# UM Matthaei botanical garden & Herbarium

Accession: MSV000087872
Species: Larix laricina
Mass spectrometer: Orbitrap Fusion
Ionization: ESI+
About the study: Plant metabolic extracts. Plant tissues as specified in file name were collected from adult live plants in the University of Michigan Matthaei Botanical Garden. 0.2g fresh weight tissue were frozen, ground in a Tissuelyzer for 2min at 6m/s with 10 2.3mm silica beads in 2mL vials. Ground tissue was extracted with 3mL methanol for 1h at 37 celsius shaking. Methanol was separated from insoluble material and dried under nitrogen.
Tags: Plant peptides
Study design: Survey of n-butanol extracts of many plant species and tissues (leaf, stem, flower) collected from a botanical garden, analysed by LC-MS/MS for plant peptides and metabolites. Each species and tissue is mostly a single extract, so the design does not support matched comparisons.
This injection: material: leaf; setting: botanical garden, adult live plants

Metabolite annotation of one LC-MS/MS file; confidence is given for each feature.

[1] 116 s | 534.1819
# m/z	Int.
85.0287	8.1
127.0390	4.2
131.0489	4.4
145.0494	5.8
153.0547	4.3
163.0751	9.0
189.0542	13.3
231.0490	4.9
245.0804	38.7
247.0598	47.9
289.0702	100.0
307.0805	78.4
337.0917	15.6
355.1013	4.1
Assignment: C22H32NO14+; most likely C22H28O14 as [M+NH4]+. No structure assigned.
Annotated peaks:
355.1013 C16H19O9+
337.0917 C16H17O8+
307.0805 C15H15O7+
289.0702 C15H13O6+
247.0598 C13H11O5+
245.0804 C14H13O4+
231.0490 C9H11O7+
189.0542 C11H9O3+
163.0751 C10H11O2+
153.0547 C8H9O3+
145.0494 C6H9O4+
131.0489 C9H7O+
127.0390 C6H7O3+
85.0287 C4H5O2+

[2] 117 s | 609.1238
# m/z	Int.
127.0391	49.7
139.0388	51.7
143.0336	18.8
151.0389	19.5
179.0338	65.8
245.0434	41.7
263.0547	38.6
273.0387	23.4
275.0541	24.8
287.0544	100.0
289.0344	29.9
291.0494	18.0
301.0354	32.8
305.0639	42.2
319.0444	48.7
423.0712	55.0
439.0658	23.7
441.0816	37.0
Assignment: The ion is C30H25O14+. Class: Flavonoids.
Annotated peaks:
441.0816 C22H17O10+
439.0658 C22H15O10+
423.0712 C22H15O9+
319.0444 C15H11O8+
301.0354 C15H9O7+
291.0494 C14H11O7+
289.0344 C14H9O7+
287.0544 C15H11O6+
275.0541 C14H11O6+
273.0387 C14H9O6+
263.0547 C13H11O6+
179.0338 C9H7O4+
151.0389 C8H7O3+
143.0336 C6H7O4+
139.0388 C7H7O3+
127.0391 C6H7O3+

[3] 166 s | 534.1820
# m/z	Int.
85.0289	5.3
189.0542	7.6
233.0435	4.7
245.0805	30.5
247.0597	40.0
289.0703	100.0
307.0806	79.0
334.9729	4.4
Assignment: C22H32NO14+; most likely C22H28O14 as [M+NH4]+. No structure assigned.
Annotated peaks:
307.0806 C15H15O7+
289.0703 C15H13O6+
247.0597 C13H11O5+
245.0805 C14H13O4+
233.0435 C12H9O5+
189.0542 C11H9O3+
85.0289 C4H5O2+

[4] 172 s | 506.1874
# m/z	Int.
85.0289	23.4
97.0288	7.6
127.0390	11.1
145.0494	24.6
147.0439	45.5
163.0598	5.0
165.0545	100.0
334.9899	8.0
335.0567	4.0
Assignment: C21H32NO13+; most likely C21H28O13 as [M+NH4]+. No structure assigned.
Ranked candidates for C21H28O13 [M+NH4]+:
O=C(C=Cc1ccc(OC2OC(CO)C(O)C(O)C2O)cc1)OC1OC(CO)C(O)C(O)C1O (in silico) 0.20
something else 0.80
Annotated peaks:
334.9899 C10H7O13+
165.0545 C9H9O3+
163.0598 C6H11O5+
147.0439 C9H7O2+
145.0494 C6H9O4+
127.0390 C6H7O3+
97.0288 C5H5O2+
85.0289 C4H5O2+

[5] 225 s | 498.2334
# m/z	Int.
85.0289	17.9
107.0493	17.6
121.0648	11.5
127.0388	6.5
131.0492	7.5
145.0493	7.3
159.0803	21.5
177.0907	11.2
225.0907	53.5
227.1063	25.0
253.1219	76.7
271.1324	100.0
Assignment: C24H36NO10+; most likely C24H32O10 as [M+NH4]+. No structure assigned.
Annotated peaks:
271.1324 C17H19O3+
253.1219 C17H17O2+
227.1063 C15H15O2+
225.0907 C15H13O2+
177.0907 C11H13O2+
159.0803 C11H11O+
145.0493 C6H9O4+
131.0492 C9H7O+
127.0388 C6H7O3+
121.0648 C8H9O+
107.0493 C7H7O+
85.0289 C4H5O2+
